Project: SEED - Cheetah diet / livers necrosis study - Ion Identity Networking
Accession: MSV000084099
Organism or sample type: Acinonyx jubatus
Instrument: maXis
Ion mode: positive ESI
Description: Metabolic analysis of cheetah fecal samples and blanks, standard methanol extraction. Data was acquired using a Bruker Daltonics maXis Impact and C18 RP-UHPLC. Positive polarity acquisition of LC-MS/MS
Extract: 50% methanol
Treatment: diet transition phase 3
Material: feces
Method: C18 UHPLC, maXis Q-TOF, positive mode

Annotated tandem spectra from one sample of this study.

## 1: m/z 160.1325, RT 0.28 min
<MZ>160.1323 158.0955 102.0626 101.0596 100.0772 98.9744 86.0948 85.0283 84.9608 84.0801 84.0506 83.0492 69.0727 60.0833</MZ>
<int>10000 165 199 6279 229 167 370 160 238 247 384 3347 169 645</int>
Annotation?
Ion formula C8H18NO2+; adduct and structure open. (p = 1.00).
Peak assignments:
  160.1323 C8H18NO2+ (precursor)
  101.0596 C5H9O2+ (loss of C3H9N)
  83.0492 C5H7O+ (loss of C3H11NO)

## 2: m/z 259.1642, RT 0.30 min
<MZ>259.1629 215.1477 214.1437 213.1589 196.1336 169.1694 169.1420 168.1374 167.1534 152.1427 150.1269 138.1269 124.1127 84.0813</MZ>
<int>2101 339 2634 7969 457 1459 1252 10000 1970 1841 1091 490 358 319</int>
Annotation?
Ion C12H23N2O4+, likely [M+H]+ of C12H22N2O4; structure open. Class: Carboxylic acids and derivatives. (p = 0.95).
Peak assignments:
  259.1629 C12H23N2O4+ (precursor)
  214.1437 C11H20NO3+ (loss of CH3NO)
  213.1589 C11H21N2O2+ (loss of CH2O2)
  169.1694 C10H21N2+ (loss of C2H2O4)
  168.1374 C10H18NO+ (loss of C2H5NO3)
  167.1534 C10H19N2+ (loss of C2H4O4)
  152.1427 C10H18N+
  150.1269 C10H16N+
  138.1269 C9H16N+

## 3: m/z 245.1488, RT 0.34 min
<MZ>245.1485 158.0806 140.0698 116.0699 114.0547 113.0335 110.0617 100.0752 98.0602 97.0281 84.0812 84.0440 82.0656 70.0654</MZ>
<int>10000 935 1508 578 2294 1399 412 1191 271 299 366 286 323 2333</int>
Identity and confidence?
Ion C11H21N2O4+, likely [M]+ of C11H21N2O4; structure open. Class: Carboxylic acids and derivatives. (p = 0.90).
Chance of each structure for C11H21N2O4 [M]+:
  C[N+](C)(C)C(CO)C(=O)N1CCCC1C(=O)O (in silico): 18%
  other: 82%
Peak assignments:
  245.1485 C11H21N2O4+ (precursor)
  158.0806 C7H12NO3+ (loss of C4H9NO)
  140.0698 C7H10NO2+
  116.0699 C5H10NO2+
  114.0547 C5H8NO2+
  113.0335 C4H5N2O2+
  100.0752 C5H10NO+
  98.0602 C5H8NO+
  97.0281 C5H5O2+
  84.0812 C5H10N+
  84.0440 C4H6NO+
  82.0656 C5H8N+
  70.0654 C4H8N+

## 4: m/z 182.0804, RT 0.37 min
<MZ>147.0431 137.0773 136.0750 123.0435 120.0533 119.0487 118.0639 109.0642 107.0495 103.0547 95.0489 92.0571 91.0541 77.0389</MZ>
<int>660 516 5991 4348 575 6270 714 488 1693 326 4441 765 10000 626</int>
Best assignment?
Tyrosine, C9H11NO3, [M+H]+, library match (level 2). SMILES c1cc(CC(N)C(=O)O)ccc1O. (Carboxylic acids and derivatives).
Peak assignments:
  147.0431 C9H7O2+ (loss of H2O + NH3)
  136.0750 C8H10NO+ tyrosine immonium
  123.0435 C7H7O2+ (loss of C2H5NO)
  119.0487 C8H7O+ (loss of CH5NO2)
  118.0639 C8H8N+ (loss of CH2O2 + H2O)
  109.0642 C7H9O+ from *Cc1ccc(O)cc1
  107.0495 C7H7O+ hydroxybenzyl
  103.0547 C8H7+ (loss of CH5NO3)
  95.0489 C6H7O+ from *c1ccc(O)cc1
  91.0541 C7H7+ benzyl/tropylium
  77.0389 C6H5+ phenyl

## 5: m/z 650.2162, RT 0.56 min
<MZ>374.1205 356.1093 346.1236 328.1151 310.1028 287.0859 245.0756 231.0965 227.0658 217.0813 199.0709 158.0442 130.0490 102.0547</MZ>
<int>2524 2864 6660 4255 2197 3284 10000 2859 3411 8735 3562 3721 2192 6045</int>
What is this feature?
Ion C24H36N5O16+, likely [M+H]+ of C24H35N5O16; structure open. (p = 0.95).
Chance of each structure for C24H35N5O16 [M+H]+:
  CC(=O)NC(CC(=O)O)C(=O)NC(CCC(=O)O)C(=O)NC(CC(=O)O)C(=O)NC(CCC(=O)O)C(=O)NC(C(=O)O)C(C)O (in silico): 19%
  other: 81%
Peak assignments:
  346.1236 C13H20N3O8+
  310.1028 C13H16N3O6+
  245.0756 C9H13N2O6+
  231.0965 C9H15N2O5+
  227.0658 C9H11N2O5+
  217.0813 C8H13N2O5+
  199.0709 C8H11N2O4+
  158.0442 C6H8NO4+
  130.0490 C5H8NO3+
  102.0547 C4H8NO2+

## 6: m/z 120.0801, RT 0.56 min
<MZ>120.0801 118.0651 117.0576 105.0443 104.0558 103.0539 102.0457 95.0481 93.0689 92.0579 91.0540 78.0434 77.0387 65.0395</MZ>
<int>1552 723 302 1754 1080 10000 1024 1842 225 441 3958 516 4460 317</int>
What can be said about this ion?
Ion formula C8H10N+; adduct and structure open. (p = 1.00).
Peak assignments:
  120.0801 C8H10N+ (precursor)
  103.0539 C8H7+ (loss of NH3)
  102.0457 C8H6+•
  91.0540 C7H7+ (loss of CH3N)
  77.0387 C6H5+ (loss of C2H5N)

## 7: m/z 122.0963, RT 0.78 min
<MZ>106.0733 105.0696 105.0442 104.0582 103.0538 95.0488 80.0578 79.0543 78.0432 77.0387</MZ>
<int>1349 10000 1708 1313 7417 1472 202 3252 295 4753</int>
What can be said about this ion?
Ion formula C8H12N+; adduct and structure open. Possibly formed in the source. (p = 1.00).
Peak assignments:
  105.0696 C8H9+ (loss of NH3)
  79.0543 C6H7+ (loss of C2H5N)
  77.0387 C6H5+ (loss of C2H7N)

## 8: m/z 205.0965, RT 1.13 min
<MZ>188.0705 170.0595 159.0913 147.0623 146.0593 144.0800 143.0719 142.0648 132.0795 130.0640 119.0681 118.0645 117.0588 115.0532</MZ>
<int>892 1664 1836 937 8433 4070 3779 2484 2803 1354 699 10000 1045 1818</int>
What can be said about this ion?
[M+H]+, C11H12N2O2, c1(CC(N)C(=O)O)c[nH]c2ccccc12, Tryptophan [level 2] Regioisomers cannot be ruled out by MS2. Compound class: Organoheterocyclic compounds / Indoles and derivatives.
Peak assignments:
  188.0705 C11H10NO2+ (loss of NH3)
  170.0595 C11H8NO+ (loss of H2O + NH3)
  159.0913 C10H11N2+ tryptophan immonium
  146.0593 C9H8NO+ (loss of C2H5NO)
  144.0800 C10H10N+ (loss of CH3NO2)
  143.0719 C10H9N+•
  142.0648 C10H8N+ (loss of CH5NO2)
  132.0795 C9H10N+ from *Cc1c[nH]c2ccccc12
  130.0640 C9H8N+ indolylmethyl (quinolinium)
  118.0645 C8H8N+ from *c1c[nH]c2ccccc12
  115.0532 C9H7+ (loss of C2H6N2O2)

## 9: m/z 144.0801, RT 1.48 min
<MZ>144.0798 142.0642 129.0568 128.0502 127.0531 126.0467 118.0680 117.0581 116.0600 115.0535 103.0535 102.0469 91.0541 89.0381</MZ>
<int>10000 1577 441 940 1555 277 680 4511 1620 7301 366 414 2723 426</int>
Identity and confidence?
Ion formula C10H10N+; adduct and structure open. Class: Indoles and derivatives. (p = 1.00).
Peak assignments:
  144.0798 C10H10N+ (precursor)
  127.0531 C10H7+ (loss of NH3)
  115.0535 C9H7+ (loss of CH3N)
  103.0535 C8H7+ (loss of C2H3N)
  91.0541 C7H7+ (loss of C3H3N)
  89.0381 C7H5+ (loss of C3H5N)

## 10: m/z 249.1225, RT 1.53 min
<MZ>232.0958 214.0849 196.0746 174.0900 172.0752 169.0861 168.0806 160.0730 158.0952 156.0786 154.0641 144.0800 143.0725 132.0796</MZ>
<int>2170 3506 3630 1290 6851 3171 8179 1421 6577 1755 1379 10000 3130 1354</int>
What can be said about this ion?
Ion C13H17N2O3+, likely [M+H]+ of C13H16N2O3; structure open. (p = 0.82).
Chance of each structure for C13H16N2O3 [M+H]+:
  2-amino-3-[2-(2-hydroxyethyl)-1H-indol-3-yl]propanoic acid, NC(Cc1c(CCO)[nH]c2ccccc12)C(=O)O: 26%
  NC(CC12COCC1Nc1ccccc12)C(=O)O: 6%
  NC(CC12CCOC1Nc1ccccc12)C(=O)O: 4%
  NC(CC12OCCC1Nc1ccccc12)C(=O)O: 4%
  other: 60%
Peak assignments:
  232.0958 C13H14NO3+ (loss of NH3)
  214.0849 C13H12NO2+ (loss of H2O + NH3)
  196.0746 C13H10NO+ (loss of 2 H2O + NH3)
  174.0900 C11H12NO+ (loss of C2H5NO2)
  172.0752 C11H10NO+ (loss of C2H7NO2)
  168.0806 C12H10N+ (loss of CH7NO3)
  158.0952 C11H12N+ (loss of C2H5NO3)
  154.0641 C11H8N+ (loss of C2H9NO3)
  144.0800 C10H10N+
  143.0725 C10H9N+•
  132.0796 C9H10N+

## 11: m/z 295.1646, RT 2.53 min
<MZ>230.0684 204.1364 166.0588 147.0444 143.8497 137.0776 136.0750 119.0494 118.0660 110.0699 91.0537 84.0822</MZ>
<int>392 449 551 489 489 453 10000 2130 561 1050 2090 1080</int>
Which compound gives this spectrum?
[M+H]+ of C15H22N2O4: H-Tyr-Leu-OH, CC(C)CC(NC(=O)C(N)Cc1ccc(O)cc1)C(=O)O, or an isomer much like it. Class: Carboxylic acids and derivatives. (p = 0.93).
Chance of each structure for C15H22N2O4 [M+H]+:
  H-Tyr-Leu-OH, CC(C)CC(NC(=O)C(N)Cc1ccc(O)cc1)C(=O)O: 39%
  H-Tyr-Ile-OH, CCC(C)C(NC(=O)C(N)Cc1ccc(O)cc1)C(=O)O: 9%
  other: 52%
Peak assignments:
  204.1364 C13H18NO+ (loss of C2H5NO3)
  147.0444 C9H7O2+
  136.0750 C8H10NO+
  119.0494 C8H7O+
  91.0537 C7H7+

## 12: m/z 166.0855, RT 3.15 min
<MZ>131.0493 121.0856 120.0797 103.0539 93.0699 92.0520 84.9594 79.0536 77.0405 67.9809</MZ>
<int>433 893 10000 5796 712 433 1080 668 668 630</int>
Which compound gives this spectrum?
Neutral formula C9H11NO2 ([M+H]+); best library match Phenylalanine, SMILES NC(Cc1ccccc1)C(=O)O. Class: Carboxylic acids and derivatives.
Peak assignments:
  120.0797 C8H10N+ phenylalanine immonium
  103.0539 C8H7+ (loss of CH5NO2)
  93.0699 C7H9+ from *Cc1ccccc1
  79.0536 C6H7+ from *c1ccccc1

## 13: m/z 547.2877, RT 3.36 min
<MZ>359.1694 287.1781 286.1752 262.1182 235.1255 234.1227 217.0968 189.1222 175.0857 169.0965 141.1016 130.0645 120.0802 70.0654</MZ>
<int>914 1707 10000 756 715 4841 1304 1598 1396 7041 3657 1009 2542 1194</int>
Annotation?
Ion C26H39N6O7+, likely [M+H]+ of C26H38N6O7; structure open. Class: Polypeptides. (p = 0.99).
Chance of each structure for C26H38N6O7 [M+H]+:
  CC(NC(=O)C1CCCN1C(=O)C(Cc1ccccc1)NC(=O)C(N)CC(N)=O)C(=O)NC(C(=O)O)C(C)C (in silico): 23%
  other: 77%
Peak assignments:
  359.1694 C18H23N4O4+
  286.1752 C13H24N3O4+
  262.1182 C13H16N3O3+
  234.1227 C12H16N3O2+
  217.0968 C12H13N2O2+
  189.1222 C8H17N2O3+
  175.0857 C10H11N2O+
  169.0965 C8H13N2O2+
  141.1016 C7H13N2O+
  130.0645 C9H8N+
  120.0802 C8H10N+
  70.0654 C4H8N+

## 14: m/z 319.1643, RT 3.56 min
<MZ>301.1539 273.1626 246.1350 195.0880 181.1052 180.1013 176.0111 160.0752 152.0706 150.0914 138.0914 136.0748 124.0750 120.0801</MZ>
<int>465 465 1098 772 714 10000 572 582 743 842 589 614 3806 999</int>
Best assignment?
Tentative composition C17H23N2O4+. (p = 0.74).
Peak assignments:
  301.1539 C17H21N2O3+ (loss of H2O)
  246.1350 C14H18N2O2+•
  180.1013 C10H14NO2+
  160.0752 C10H10NO+
  152.0706 C8H10NO2+
  150.0914 C9H12NO+
  138.0914 C8H12NO+
  136.0748 C8H10NO+
  124.0750 C7H10NO+
  120.0801 C8H10N+

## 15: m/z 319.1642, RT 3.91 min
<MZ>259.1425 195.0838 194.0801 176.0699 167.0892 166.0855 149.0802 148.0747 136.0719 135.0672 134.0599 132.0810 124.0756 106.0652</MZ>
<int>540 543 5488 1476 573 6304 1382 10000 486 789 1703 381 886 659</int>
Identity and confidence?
Ion C17H23N2O4+, likely [M+H]+ of C17H22N2O4; structure open. (p = 0.88).
Peak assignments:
  259.1425 C15H19N2O2+ (loss of C2H4O2)
  194.0801 C10H12NO3+
  176.0699 C10H10NO2+
  166.0855 C9H12NO2+
  148.0747 C9H10NO+
  134.0599 C8H8NO+
  124.0756 C7H10NO+
  106.0652 C7H8N+

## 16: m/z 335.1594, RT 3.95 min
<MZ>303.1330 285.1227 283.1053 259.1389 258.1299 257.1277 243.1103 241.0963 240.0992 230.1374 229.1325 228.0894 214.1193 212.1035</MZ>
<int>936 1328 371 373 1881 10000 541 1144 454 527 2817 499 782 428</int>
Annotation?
Ion C17H23N2O5+, likely [M+H]+ of C17H22N2O5; structure open. (p = 0.93).
Peak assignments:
  303.1330 C16H19N2O4+ (loss of CH4O)
  285.1227 C16H17N2O3+ (loss of CH6O2)
  257.1277 C15H17N2O2+ (loss of C2H6O3)
  241.0963 C14H13N2O2+ (loss of C3H10O3)
  229.1325 C14H17N2O+

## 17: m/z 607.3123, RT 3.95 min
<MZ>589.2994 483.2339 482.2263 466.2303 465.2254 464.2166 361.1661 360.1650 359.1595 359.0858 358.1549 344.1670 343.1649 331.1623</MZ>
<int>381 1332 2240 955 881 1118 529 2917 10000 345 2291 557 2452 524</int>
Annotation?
Ion C33H43N4O7+, likely [M+H]+ of C33H42N4O7; structure open. Class: Tetrapyrroles and derivatives. (p = 0.90).
Peak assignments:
  482.2263 C26H32N3O6+
  466.2303 C26H32N3O5+
  465.2254 C28H33O6+
  464.2166 C26H30N3O5+
  359.1595 C19H23N2O5+
  343.1649 C19H23N2O4+
  331.1623 C18H23N2O4+

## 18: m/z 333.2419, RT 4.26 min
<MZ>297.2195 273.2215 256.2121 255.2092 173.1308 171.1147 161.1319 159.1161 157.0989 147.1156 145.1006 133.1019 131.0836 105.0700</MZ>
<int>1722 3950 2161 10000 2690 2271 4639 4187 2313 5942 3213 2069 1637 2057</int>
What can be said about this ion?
Ion formula C21H33O3+; adduct and structure open. Class: Steroids and steroid derivatives. (p = 1.00).
Chance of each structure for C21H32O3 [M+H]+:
  17alpha-hydroxypregnenolone, CC(=O)C1(O)CCC2C3CC=C4CC(O)CCC4(C)C3CCC21C: 24%
  CC(=O)C12OC1CC1C3CCC4CC(O)CCC4(C)C3CCC12C: 8%
  Epiandrosterone acetate, CC(=O)OC1CCC2(C)C(CCC3C4CCC(=O)C4(C)CCC32)C1: 7%
  Dihydrotestosterone acetate, CC(=O)OC1CCC2C3CCC4CC(=O)CCC4(C)C3CCC12C: 5%
  CC(=O)OC1CCC2C3CCC4CC(=O)CCC4C3(C)CCC12C: 5%
  other: 51%
Peak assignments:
  297.2195 C21H29O+ (loss of 2 H2O)
  273.2215 C19H29O+ (loss of C2H4O2)
  255.2092 C19H27+ (loss of C2H6O3)
  173.1308 C13H17+
  161.1319 C12H17+
  159.1161 C12H15+
  147.1156 C11H15+
  145.1006 C11H13+
  105.0700 C8H9+

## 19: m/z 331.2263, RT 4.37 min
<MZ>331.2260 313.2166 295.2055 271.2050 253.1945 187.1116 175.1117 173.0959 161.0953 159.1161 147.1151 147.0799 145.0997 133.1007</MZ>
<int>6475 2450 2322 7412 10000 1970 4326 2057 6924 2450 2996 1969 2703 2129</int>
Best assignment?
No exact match. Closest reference: 7-hydroxy-1,4a-dimethyl-9-oxo-7-propan-2-yl-2,3,4,4b,5,6,10,10a-octahydrophenanthrene-1-carboxylic acid, CC(C)C1(O)C=C2C(=O)CC3C(C)(C(=O)O)CCCC3(C)C2CC1 ([M+H-H2O]+ 317.2111), shifted by +14.0157 (+CH2). That gives C21H31O3+. The formula is firmer than the structure.
Peak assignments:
  331.2260 C21H31O3+ (precursor)
  313.2166 C21H29O2+ (loss of H2O)
  271.2050 C19H27O+ (loss of C2H4O2)
  253.1945 C19H25+ (loss of C2H6O3)
  187.1116 C13H15O+
  175.1117 C12H15O+
  173.0959 C12H13O+
  161.0953 C11H13O+
  159.1161 C12H15+
  147.0799 C10H11O+
  145.0997 C11H13+
  133.1007 C10H13+

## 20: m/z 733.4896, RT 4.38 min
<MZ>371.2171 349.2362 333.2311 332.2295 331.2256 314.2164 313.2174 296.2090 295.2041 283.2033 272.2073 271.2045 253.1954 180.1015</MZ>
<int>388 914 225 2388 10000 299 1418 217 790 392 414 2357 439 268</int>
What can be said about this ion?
Ion formula C42H69O10+; adduct and structure open. Class: Steroids and steroid derivatives. (p = 0.99).
Chance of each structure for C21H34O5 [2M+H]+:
  Cortolone, CC12CCC(O)CC1CCC1C2C(=O)CC2(C)C1CCC2(O)C(O)CO: 30%
  other: 70%
Peak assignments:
  349.2362 C21H33O4+
  331.2256 C21H31O3+
  295.2041 C21H27O+
  271.2045 C19H27O+
  253.1954 C19H25+

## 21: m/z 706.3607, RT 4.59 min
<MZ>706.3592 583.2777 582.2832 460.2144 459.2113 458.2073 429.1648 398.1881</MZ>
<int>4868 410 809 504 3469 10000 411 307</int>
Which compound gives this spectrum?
No annotation.

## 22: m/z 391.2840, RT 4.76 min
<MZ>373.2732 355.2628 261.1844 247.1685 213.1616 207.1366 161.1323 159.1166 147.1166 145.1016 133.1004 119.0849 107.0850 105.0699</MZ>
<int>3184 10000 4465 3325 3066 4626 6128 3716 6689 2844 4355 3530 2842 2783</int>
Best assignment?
Putatively cholic acid (C24H40O5, [M+H-H2O]+): C1CC2(C)C(CC1O)CC(O)C1C2CC(O)C2(C)C(C(C)CCC(=O)O)CCC12. (Steroids and steroid derivatives).
Peak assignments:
  373.2732 C24H37O3+ (loss of H2O)
  355.2628 C24H35O2+ (loss of 2 H2O)
  261.1844 C17H25O2+
  247.1685 C16H23O2+
  207.1366 C13H19O2+
  161.1323 C12H17+
  159.1166 C12H15+
  147.1166 C11H15+
  133.1004 C10H13+
  119.0849 C9H11+
  107.0850 C8H11+
  105.0699 C8H9+

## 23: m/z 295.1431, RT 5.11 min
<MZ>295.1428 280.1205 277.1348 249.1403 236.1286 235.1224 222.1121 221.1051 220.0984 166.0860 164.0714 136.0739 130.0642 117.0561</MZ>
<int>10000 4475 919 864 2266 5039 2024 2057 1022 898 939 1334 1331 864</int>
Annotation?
Ion C18H19N2O2+, likely [M+H]+ of C18H18N2O2; structure open. Class: Indoles and derivatives. (p = 0.91).
Peak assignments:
  295.1428 C18H19N2O2+ (precursor)
  280.1205 C17H16N2O2+•
  235.1224 C16H15N2+ (loss of C2H4O2)
  220.0984 C15H12N2+•
  166.0860 C9H12NO2+
  130.0642 C9H8N+
  117.0561 C8H7N+•

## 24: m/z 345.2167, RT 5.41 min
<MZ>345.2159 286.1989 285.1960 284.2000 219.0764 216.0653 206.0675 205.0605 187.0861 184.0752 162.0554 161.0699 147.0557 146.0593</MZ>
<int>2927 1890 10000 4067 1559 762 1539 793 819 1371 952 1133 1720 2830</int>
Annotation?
Ion C20H29N2O3+, likely [M+H]+ of C20H28N2O3; structure open. (p = 0.86).
Peak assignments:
  345.2159 C20H29N2O3+ (precursor)
  285.1960 C18H25N2O+ (loss of C2H4O2)
  284.2000 C19H26NO+ (loss of CH3NO2)
  219.0764 C11H11N2O3+
  216.0653 C12H10NO3+
  206.0675 C10H10N2O3+•
  205.0605 C10H9N2O3+
  187.0861 C11H11N2O+
  184.0752 C12H10NO+
  161.0699 C9H9N2O+
  146.0593 C9H8NO+

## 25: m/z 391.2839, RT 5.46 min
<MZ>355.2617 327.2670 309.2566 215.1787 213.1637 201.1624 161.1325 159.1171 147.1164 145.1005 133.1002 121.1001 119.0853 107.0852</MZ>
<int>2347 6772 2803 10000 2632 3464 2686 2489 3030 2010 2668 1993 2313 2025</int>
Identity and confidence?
12-Ketolithocholic acid, C24H38O4, [M+H]+, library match (level 2). SMILES CC(CCC(=O)O)C1CCC2C3CCC4CC(O)CCC4(C)C3CC(=O)C12C. (Lipids and lipid-like molecules / Steroids and steroid derivatives).
Peak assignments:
  355.2617 C24H35O2+ (loss of 2 H2O)
  327.2670 C23H35O+ (loss of CH2O2 + H2O)
  309.2566 C23H33+ (loss of CH6O4)
  215.1787 C16H23+
  213.1637 C16H21+
  201.1624 C15H21+
  161.1325 C12H17+
  159.1171 C12H15+
  147.1164 C11H15+
  145.1005 C11H13+
  133.1002 C10H13+
  121.1001 C9H13+
  119.0853 C9H11+
  107.0852 C8H11+

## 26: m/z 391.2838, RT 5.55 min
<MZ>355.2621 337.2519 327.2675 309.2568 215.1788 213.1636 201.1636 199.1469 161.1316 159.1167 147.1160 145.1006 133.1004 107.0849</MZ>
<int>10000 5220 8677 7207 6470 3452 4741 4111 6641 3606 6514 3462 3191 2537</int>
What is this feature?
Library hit: 12-Ketolithocholic acid; C24H38O4; [M+H]+; CC(CCC(=O)O)C1CCC2C3CCC4CC(O)CCC4(C)C3CC(=O)C12C. (Lipids and lipid-like molecules > Steroids and steroid derivatives).
Peak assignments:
  355.2621 C24H35O2+ (loss of 2 H2O)
  337.2519 C24H33O+ (loss of 3 H2O)
  327.2675 C23H35O+ (loss of CH2O2 + H2O)
  309.2568 C23H33+ (loss of CH6O4)
  215.1788 C16H23+
  213.1636 C16H21+
  201.1636 C15H21+
  199.1469 C15H19+
  161.1316 C12H17+
  159.1167 C12H15+
  147.1160 C11H15+
  145.1006 C11H13+
  133.1004 C10H13+
  107.0849 C8H11+

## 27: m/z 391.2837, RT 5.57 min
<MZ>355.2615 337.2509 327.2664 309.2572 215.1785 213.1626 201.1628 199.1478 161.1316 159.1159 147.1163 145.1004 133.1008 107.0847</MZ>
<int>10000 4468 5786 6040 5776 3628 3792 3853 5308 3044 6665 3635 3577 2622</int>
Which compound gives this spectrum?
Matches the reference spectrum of 12-Ketolithocholic acid. Formula C24H38O4, ion [M+H]+, structure CC(CCC(=O)O)C1CCC2C3CCC4CC(O)CCC4(C)C3CC(=O)C12C. Belongs to Steroids and steroid derivatives.
Peak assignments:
  355.2615 C24H35O2+ (loss of 2 H2O)
  337.2509 C24H33O+ (loss of 3 H2O)
  327.2664 C23H35O+ (loss of CH2O2 + H2O)
  309.2572 C23H33+ (loss of CH6O4)
  215.1785 C16H23+
  213.1626 C16H21+
  201.1628 C15H21+
  199.1478 C15H19+
  161.1316 C12H17+
  159.1159 C12H15+
  147.1163 C11H15+
  145.1004 C11H13+
  133.1008 C10H13+
  107.0847 C8H11+

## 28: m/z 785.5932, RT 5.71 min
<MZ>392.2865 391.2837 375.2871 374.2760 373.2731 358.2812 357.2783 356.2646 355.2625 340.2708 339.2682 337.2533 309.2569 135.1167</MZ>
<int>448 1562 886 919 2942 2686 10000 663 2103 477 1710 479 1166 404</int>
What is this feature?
Ion formula C48H81O8+; adduct and structure open. Class: Steroids and steroid derivatives. (p = 1.00).
Chance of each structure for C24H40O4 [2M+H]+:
  Deoxycholic acid, CC(CCC(=O)O)C1CCC2C3CCC4CC(O)CCC4(C)C3CC(O)C12C: 30%
  ChenoDeoxyCholic acid, CC(CCC(=O)O)C1CCC2C3C(O)CC4CC(O)CCC4(C)C3CCC12C: 13%
  Hyodeoxycholic acid, CC(CCC(=O)O)C1CCC2C3CC(O)C4CC(O)CCC4(C)C3CCC12C: 5%
  CC(CCC(=O)O)C1CCC2C3CCC4CC(O)CCC4(C)C3C(O)CC12C: 4%
  1beta,3alpha-Dihydroxy-5beta-cholan-24-oic Acid, CC(CCC(=O)O)C1CCC2C3CCC4CC(O)CC(O)C4(C)C3CCC12C: 3%
  other: 45%
Peak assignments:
  391.2837 C24H39O4+
  375.2871 C24H39O3+
  373.2731 C24H37O3+
  357.2783 C24H37O2+
  355.2625 C24H35O2+
  339.2682 C24H35O+
  309.2569 C23H33+
  135.1167 C10H15+

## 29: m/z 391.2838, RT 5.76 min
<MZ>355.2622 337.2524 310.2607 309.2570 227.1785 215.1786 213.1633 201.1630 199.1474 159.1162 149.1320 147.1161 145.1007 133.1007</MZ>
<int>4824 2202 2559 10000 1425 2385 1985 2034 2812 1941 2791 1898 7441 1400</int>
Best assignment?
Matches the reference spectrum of 12-Ketolithocholic acid. Formula C24H38O4, ion [M+H]+, structure CC(CCC(=O)O)C1CCC2C3CCC4CC(O)CCC4(C)C3CC(=O)C12C. Belongs to Steroids and steroid derivatives. May be an in-source fragment of 28.
Peak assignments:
  355.2622 C24H35O2+ (loss of 2 H2O)
  337.2524 C24H33O+ (loss of 3 H2O)
  309.2570 C23H33+ (loss of CH6O4)
  227.1785 C17H23+
  215.1786 C16H23+
  213.1633 C16H21+
  201.1630 C15H21+
  199.1474 C15H19+
  159.1162 C12H15+
  149.1320 C11H17+
  147.1161 C11H15+
  145.1007 C11H13+
  133.1007 C10H13+

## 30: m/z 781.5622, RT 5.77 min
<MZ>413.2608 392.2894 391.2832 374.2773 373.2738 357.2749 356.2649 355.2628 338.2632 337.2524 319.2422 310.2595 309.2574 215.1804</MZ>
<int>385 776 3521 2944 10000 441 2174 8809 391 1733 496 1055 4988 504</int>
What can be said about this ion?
Ion formula C48H77O8+; adduct and structure open. Class: Steroids and steroid derivatives. (p = 1.00).
Peak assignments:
  391.2832 C24H39O4+
  373.2738 C24H37O3+
  355.2628 C24H35O2+
  337.2524 C24H33O+
  319.2422 C24H31+
  309.2574 C23H33+

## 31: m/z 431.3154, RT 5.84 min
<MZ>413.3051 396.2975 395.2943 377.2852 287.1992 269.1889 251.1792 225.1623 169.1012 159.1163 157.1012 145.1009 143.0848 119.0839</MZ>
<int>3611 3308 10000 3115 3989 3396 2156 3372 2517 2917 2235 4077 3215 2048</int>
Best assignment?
Ion formula C27H43O4+; adduct and structure open. Class: Steroids and steroid derivatives. (p = 1.00).
Peak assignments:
  413.3051 C27H41O3+ (loss of H2O)
  395.2943 C27H39O2+ (loss of 2 H2O)
  287.1992 C19H27O2+
  269.1889 C19H25O+
  225.1623 C17H21+
  169.1012 C13H13+
  159.1163 C12H15+
  157.1012 C12H13+
  145.1009 C11H13+
  143.0848 C11H11+

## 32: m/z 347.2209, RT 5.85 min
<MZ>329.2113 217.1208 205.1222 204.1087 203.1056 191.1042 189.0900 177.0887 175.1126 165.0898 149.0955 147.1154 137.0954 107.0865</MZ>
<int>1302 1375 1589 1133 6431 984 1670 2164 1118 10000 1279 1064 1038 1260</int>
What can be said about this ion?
Ion C21H31O4+, likely [M+H]+ of C21H30O4; structure open. (p = 0.94).
Chance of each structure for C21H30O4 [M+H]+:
  Cc1c(C)c2c(c(C)c1O)C=CC(C)(CCCC(C)CCC(=O)O)O2 (in silico): 13%
  other: 87%
Peak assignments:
  329.2113 C21H29O3+ (loss of H2O)
  217.1208 C14H17O2+
  205.1222 C13H17O2+
  203.1056 C13H15O2+
  189.0900 C12H13O2+
  165.0898 C10H13O2+
  149.0955 C10H13O+
  147.1154 C11H15+
  137.0954 C9H13O+

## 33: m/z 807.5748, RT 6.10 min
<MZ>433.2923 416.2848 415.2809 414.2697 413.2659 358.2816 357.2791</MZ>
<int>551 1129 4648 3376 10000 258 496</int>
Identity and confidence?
Ion formula C48H80NaO8+; adduct and structure open. Class: Steroids and steroid derivatives. (p = 0.96).
Chance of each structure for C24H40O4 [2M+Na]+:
  ChenoDeoxyCholic acid, CC(CCC(=O)O)C1CCC2C3C(O)CC4CC(O)CCC4(C)C3CCC12C: 12%
  Hyodeoxycholic acid, CC(CCC(=O)O)C1CCC2C3CC(O)C4CC(O)CCC4(C)C3CCC12C: 9%
  CC(CCC(=O)O)C1CCC2C3CCC4CC(O)CCC4(C)C3C(O)CC12C: 7%
  Isodeoxycholic acid, CC(CCC(=O)O)C1CCC2C3C(O)CC4CCCCC4(C)C3CC(O)C12C: 3%
  other: 69%
Peak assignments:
  357.2791 C24H37O2+
